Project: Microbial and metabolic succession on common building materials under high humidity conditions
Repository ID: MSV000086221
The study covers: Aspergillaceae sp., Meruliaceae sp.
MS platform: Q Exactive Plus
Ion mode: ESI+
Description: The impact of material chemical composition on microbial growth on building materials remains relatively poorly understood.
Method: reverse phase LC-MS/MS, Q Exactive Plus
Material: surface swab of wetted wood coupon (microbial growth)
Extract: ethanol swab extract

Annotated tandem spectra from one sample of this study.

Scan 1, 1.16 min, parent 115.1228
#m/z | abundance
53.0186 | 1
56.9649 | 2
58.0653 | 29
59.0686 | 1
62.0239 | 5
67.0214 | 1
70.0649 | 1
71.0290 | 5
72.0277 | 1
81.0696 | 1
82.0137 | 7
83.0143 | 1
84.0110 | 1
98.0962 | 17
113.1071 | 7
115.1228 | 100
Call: The ion is C6H15N2+. Confidence 1.00.
Annotated peaks: 115.1228 precursor | 98.0962 C6H12N+ (NH3 lost) | 58.0653 C3H8N+ (C3H7N lost)

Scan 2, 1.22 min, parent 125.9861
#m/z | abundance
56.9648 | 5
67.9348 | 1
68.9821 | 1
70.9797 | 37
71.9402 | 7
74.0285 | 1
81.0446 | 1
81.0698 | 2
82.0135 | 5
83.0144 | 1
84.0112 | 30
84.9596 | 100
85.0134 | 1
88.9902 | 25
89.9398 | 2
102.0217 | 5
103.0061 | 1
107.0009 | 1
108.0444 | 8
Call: Not annotated.

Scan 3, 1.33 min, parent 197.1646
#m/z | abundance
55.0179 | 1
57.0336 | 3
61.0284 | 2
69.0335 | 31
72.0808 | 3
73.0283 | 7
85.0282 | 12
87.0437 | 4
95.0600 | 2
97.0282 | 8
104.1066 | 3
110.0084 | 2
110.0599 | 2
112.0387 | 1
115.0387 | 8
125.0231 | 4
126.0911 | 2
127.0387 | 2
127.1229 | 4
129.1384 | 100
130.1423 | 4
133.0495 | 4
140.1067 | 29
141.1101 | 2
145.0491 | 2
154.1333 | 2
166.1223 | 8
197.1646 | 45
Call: Ion C11H21N2O+, likely [M+H]+ of C11H20N2O; structure open. Confidence 0.98.
Annotated peaks: 197.1646 precursor | 166.1223 C10H16NO+ (CH5N lost) | 140.1067 C8H14NO+ (C3H7N lost) | 129.1384 C7H17N2+ (C4H4O lost) | 69.0335 C4H5O+

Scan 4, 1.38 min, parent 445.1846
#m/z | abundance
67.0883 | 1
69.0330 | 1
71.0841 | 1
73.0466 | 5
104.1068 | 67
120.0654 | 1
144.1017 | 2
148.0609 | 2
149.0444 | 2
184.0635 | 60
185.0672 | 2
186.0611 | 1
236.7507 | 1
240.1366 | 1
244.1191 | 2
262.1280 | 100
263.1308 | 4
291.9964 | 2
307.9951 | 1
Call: Unknown.

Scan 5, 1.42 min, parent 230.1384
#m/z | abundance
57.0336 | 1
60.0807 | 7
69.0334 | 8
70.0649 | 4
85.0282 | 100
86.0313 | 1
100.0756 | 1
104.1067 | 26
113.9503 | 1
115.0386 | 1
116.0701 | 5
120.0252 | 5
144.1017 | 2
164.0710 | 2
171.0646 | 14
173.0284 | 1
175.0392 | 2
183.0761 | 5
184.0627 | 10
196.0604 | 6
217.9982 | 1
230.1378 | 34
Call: acylcarnitine; CAR 4:1; C11H19NO4; [M+H]+.
Annotated peaks: 230.1378 precursor | 171.0646 C8H11O4+ (C3H9N lost) | 116.0701 C5H10NO2+ | 104.1067 C5H14NO+ | 85.0282 C4H5O2+ | 70.0649 C4H8N+ | 69.0334 C4H5O+ | 60.0807 C3H10N+

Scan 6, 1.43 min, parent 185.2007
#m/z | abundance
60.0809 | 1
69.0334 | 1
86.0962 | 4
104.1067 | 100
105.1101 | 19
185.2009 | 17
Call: Unknown.

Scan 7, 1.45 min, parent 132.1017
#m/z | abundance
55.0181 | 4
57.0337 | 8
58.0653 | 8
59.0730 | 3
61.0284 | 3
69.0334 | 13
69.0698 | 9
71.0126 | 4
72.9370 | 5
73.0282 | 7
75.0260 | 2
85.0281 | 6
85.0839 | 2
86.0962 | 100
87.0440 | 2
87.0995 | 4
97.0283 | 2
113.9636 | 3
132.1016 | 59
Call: Ion C6H14NO2+, likely [M+H]+ of C6H13NO2; structure open. Class: Carboxylic acids and derivatives. Confidence 0.99.
Annotated peaks: 132.1016 precursor | 86.0962 C5H12N+ (CH2O2 lost) | 73.0282 C3H5O2+ (C3H9N lost) | 71.0126 C3H3O2+ (C3H11N lost) | 69.0698 C5H9+ (CH5NO2 lost) | 69.0334 C4H5O+ (C2H9NO lost) | 58.0653 C3H8N+ (C3H6O2 lost) | 57.0337 C3H5O+ (C3H9NO lost) | 55.0181 C3H3O+ (C3H11NO lost)
Chance of each structure for C6H13NO2 [M+H]+: 0.48 Leucine, CC(C)CC(N)C(=O)O | 0.07 Isoleucine, CCC(C)C(N)C(=O)O | 0.45 other

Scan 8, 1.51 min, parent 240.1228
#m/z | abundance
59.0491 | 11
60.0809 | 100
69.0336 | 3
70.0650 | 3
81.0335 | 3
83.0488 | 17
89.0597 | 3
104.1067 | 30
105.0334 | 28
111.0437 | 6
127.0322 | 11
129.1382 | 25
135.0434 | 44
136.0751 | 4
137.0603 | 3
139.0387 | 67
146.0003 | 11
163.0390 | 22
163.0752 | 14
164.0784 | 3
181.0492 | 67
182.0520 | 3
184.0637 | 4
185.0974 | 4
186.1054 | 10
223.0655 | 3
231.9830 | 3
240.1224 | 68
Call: The ion is C12H18NO4+. Class: Carboxylic acids and derivatives. Confidence 1.00.
Annotated peaks: 240.1224 precursor | 181.0492 C9H9O4+ (C3H9N lost) | 163.0752 C10H11O2+ (C2H7NO2 lost) | 163.0390 C9H7O3+ (C3H11NO lost) | 139.0387 C7H7O3+ | 135.0434 C8H7O2+ | 111.0437 C6H7O2+ | 105.0334 C7H5O+ | 104.1067 C5H14NO+ | 83.0488 C5H7O+ | 60.0809 C3H10N+ | 59.0491 C3H7O+
Chance of each structure for C12H17NO4 [M]+: 0.40 3-(3,4-dihydroxyphenyl)-2-(trimethylazaniumyl)propanoate, C[N+](C)(C)C(Cc1ccc(O)c(O)c1)C(=O)[O-] | 0.60 other

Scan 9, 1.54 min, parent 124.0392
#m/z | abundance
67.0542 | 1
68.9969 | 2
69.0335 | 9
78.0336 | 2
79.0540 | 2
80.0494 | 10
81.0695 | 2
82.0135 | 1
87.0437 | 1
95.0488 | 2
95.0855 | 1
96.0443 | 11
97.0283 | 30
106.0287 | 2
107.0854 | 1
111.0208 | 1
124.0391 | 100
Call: The ion is C6H6NO2+. Confidence 1.00.
Annotated peaks: 124.0391 precursor | 106.0287 C6H4NO+ (H2O lost) | 97.0283 C5H5O2+ (HCN lost) | 96.0443 C5H6NO+ (CO lost) | 80.0494 C5H6N+ (CO2 lost) | 78.0336 C5H4N+ (CH2O2 lost) | 69.0335 C4H5O+ (C2HNO lost) | 68.9969 C3HO2+ (C3H5N lost)

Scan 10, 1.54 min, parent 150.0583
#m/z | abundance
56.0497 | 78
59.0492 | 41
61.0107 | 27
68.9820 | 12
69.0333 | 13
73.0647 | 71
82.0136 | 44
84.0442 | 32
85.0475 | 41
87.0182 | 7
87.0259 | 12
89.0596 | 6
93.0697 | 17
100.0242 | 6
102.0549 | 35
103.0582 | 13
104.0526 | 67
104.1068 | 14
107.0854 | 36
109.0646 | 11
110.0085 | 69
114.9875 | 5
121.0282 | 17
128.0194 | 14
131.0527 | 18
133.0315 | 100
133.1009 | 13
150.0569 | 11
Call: Ion C5H12NO2S+, likely [M+H]+ of C5H11NO2S; structure open. Confidence 0.99.
Annotated peaks: 150.0569 precursor | 133.0315 C5H9O2S+ (NH3 lost) | 104.0526 C4H10NS+ (CH2O2 lost) | 102.0549 C4H8NO2+ (CH4S lost) | 89.0596 C4H9O2+ (CH3NS lost) | 87.0259 C4H7S+ (CH5NO2 lost) | 84.0442 C4H6NO+ (CH6OS lost) | 73.0647 C4H9O+ (CH3NOS lost) | 69.0333 C4H5O+ (CH7NOS lost) | 61.0107 C2H5S+ (C3H7NO2 lost) | 59.0492 C3H7O+ (C2H5NOS lost) | 56.0497 C3H6N+ (C2H6O2S lost)
Chance of each structure for C5H11NO2S [M+H]+: 0.26 Methionine, CSCCC(N)C(=O)O | 0.74 other

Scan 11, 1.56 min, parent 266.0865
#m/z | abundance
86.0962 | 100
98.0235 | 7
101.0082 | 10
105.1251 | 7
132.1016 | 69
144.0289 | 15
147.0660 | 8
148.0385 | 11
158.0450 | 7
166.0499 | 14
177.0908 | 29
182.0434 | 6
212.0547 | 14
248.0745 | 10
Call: The ion is C9H16NO8+. Confidence 0.92.
Annotated peaks: 212.0547 C9H10NO5+ (3 H2O lost) | 166.0499 C8H8NO3+ | 158.0450 C6H8NO4+ | 148.0385 C8H6NO2+ | 144.0289 C5H6NO4+ | 132.1016 C6H14NO2+ | 98.0235 C4H4NO2+ | 86.0962 C5H12N+

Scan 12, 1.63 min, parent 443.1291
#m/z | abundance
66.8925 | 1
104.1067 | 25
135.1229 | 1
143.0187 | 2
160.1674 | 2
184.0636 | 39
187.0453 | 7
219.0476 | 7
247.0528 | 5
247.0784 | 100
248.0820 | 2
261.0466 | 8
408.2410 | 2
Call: Unknown.

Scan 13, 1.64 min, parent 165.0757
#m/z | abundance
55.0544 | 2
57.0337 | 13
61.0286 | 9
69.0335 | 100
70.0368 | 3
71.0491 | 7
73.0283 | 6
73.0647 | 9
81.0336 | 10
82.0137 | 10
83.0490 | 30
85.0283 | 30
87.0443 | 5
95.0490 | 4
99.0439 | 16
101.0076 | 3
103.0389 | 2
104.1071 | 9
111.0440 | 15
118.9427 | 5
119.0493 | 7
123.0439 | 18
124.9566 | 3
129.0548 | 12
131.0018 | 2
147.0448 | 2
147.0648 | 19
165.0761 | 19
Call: The ion is C6H13O5+. Class: Organooxygen compounds. Confidence 1.00.
Annotated peaks: 165.0761 precursor | 147.0648 C6H11O4+ (H2O lost) | 129.0548 C6H9O3+ (2 H2O lost) | 111.0440 C6H7O2+ (3 H2O lost) | 99.0439 C5H7O2+ (CH6O3 lost) | 87.0443 C4H7O2+ (C2H6O3 lost) | 85.0283 C4H5O2+ (C2H8O3 lost) | 83.0490 C5H7O+ (CH6O4 lost) | 81.0336 C5H5O+ (CH8O4 lost) | 73.0647 C4H9O+ (C2H4O4 lost) | 73.0283 C3H5O2+ (C3H8O3 lost) | 71.0491 C4H7O+ (C2H6O4 lost) | 69.0335 C4H5O+ (C2H8O4 lost) | 61.0286 C2H5O2+ | 57.0337 C3H5O+

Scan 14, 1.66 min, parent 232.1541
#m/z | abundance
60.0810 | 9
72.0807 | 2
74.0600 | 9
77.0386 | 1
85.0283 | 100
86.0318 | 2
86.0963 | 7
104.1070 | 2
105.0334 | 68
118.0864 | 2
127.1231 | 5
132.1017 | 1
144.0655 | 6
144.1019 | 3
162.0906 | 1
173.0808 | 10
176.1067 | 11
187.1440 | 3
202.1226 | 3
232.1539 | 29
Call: Lipid: CAR 4:0 (C11H21NO4, [M+H]+).
Annotated peaks: 232.1539 precursor | 173.0808 C8H13O4+ (C3H9N lost) | 144.0655 C6H10NO3+ (C5H12O lost) | 105.0334 C7H5O+ | 86.0963 C5H12N+ | 85.0283 C4H5O2+ | 74.0600 C3H8NO+ | 60.0810 C3H10N+

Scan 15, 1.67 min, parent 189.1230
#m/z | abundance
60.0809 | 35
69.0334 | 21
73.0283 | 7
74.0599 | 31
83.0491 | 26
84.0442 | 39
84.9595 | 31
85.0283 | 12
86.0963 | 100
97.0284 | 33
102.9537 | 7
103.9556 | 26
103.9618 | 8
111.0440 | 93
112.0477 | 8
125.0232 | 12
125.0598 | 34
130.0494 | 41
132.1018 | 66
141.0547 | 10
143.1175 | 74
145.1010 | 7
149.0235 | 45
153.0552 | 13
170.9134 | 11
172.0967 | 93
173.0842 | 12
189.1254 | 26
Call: Ion C8H17N2O3+, likely [M+H]+ of C8H16N2O3; structure open. Class: Carboxylic acids and derivatives. Confidence 0.84.
Annotated peaks: 172.0967 C8H14NO3+ (NH3 lost) | 143.1175 C7H15N2O+ (CH2O2 lost) | 132.1018 C6H14NO2+ (C2H3NO lost) | 130.0494 C5H8NO3+ (C3H9N lost) | 125.0598 C7H9O2+ (CH8N2O lost) | 111.0440 C6H7O2+ (C2H10N2O lost) | 97.0284 C5H5O2+ (C3H12N2O lost) | 86.0963 C5H12N+ | 85.0283 C4H5O2+ | 84.0442 C4H6NO+ | 83.0491 C5H7O+ | 74.0599 C3H8NO+ | 73.0283 C3H5O2+ | 69.0334 C4H5O+ | 60.0809 C3H10N+

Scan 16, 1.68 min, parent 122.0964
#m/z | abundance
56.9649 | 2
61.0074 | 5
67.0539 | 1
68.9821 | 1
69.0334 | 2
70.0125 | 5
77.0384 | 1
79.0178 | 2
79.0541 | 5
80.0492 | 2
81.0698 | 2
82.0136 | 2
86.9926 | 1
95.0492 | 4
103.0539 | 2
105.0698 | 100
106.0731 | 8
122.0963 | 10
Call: The ion is C8H12N+. Confidence 1.00.
Annotated peaks: 122.0963 precursor | 105.0698 C8H9+ (NH3 lost) | 79.0541 C6H7+ (C2H5N lost)

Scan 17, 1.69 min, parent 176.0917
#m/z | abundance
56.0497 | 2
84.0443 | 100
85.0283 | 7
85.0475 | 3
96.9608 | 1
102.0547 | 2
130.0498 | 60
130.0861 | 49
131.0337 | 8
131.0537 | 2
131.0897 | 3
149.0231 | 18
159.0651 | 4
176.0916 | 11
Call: The ion is C7H14NO4+. Class: Carboxylic acids and derivatives. Confidence 1.00.
Annotated peaks: 176.0916 precursor | 131.0337 C5H7O4+ (C2H7N lost) | 130.0861 C6H12NO2+ (CH2O2 lost) | 130.0498 C5H8NO3+ (C2H6O lost) | 85.0283 C4H5O2+ (C3H9NO2 lost) | 84.0443 C4H6NO+ (C3H8O3 lost)

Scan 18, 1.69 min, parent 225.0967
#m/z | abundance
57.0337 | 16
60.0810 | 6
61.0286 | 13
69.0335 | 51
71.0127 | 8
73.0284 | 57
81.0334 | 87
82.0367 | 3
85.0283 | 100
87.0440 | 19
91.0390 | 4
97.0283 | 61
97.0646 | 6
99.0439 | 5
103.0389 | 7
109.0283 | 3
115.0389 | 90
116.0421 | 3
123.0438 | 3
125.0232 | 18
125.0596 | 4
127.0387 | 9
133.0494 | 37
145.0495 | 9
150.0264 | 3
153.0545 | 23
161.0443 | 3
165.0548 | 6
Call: Ion C8H17O7+, likely [M+H]+ of C8H16O7; structure open. Class: Organooxygen compounds. Confidence 0.98.
Annotated peaks: 153.0545 C8H9O3+ (H8O4 lost) | 145.0495 C6H9O4+ (C2H8O3 lost) | 133.0494 C5H9O4+ (C3H8O3 lost) | 127.0387 C6H7O3+ (C2H10O4 lost) | 125.0596 C7H9O2+ | 125.0232 C6H5O3+ | 115.0389 C5H7O3+ | 103.0389 C4H7O3+ | 99.0439 C5H7O2+ | 97.0646 C6H9O+ | 97.0283 C5H5O2+ | 87.0440 C4H7O2+ | 85.0283 C4H5O2+ | 81.0334 C5H5O+ | 73.0284 C3H5O2+ | 71.0127 C3H3O2+ | 69.0335 C4H5O+ | 61.0286 C2H5O2+ | 57.0337 C3H5O+
Chance of each structure for C8H16O7 [M+H]+: 0.14 ethyl (2R,3S,4R,5R)-2,3,4,5,6-pentahydroxyhexanoate, CCOC(=O)C(O)C(O)C(O)C(O)CO (in silico) | 0.03 3-ethylperoxy-2,4,5,6-tetrahydroxyhexanal, CCOOC(C(O)C=O)C(O)C(O)CO | 0.03 CCOCC(O)C(O)C(O)C(O)C(=O)O (in silico) | 0.80 other

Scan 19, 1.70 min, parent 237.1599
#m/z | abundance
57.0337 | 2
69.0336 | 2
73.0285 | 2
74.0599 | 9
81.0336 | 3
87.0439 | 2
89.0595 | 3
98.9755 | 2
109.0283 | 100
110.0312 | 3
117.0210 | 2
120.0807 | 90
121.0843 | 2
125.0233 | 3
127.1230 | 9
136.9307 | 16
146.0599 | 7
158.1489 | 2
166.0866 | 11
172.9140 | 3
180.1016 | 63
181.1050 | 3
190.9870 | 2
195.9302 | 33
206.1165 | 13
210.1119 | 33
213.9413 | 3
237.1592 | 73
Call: Ion C13H21N2O2+, likely [M+H]+ of C13H20N2O2; structure open. Confidence 0.96.
Annotated peaks: 237.1592 precursor | 206.1165 C12H16NO2+ (CH5N lost) | 180.1016 C10H14NO2+ (C3H7N lost) | 166.0866 C9H12NO2+ (C4H9N lost) | 127.1230 C7H15N2+ | 120.0807 C8H10N+ | 109.0283 C6H5O2+ | 74.0599 C3H8NO+

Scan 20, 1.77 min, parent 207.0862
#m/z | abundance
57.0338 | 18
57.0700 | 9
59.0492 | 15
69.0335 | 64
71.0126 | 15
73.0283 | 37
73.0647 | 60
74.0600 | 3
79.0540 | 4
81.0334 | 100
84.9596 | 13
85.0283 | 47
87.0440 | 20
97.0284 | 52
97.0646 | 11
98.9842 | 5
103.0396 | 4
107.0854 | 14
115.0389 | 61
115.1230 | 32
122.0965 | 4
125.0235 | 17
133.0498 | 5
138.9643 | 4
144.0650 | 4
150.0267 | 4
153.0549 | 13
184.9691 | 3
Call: The ion is C8H15O6+. Confidence 1.00.
Annotated peaks: 153.0549 C8H9O3+ (3 H2O lost) | 133.0498 C5H9O4+ (C3H6O2 lost) | 125.0235 C6H5O3+ (C2H10O3 lost) | 115.0389 C5H7O3+ (C3H8O3 lost) | 97.0646 C6H9O+ | 97.0284 C5H5O2+ | 87.0440 C4H7O2+ | 85.0283 C4H5O2+ | 81.0334 C5H5O+ | 73.0647 C4H9O+ | 73.0283 C3H5O2+ | 71.0126 C3H3O2+ | 69.0335 C4H5O+ | 59.0492 C3H7O+ | 57.0700 C4H9+ | 57.0338 C3H5O+
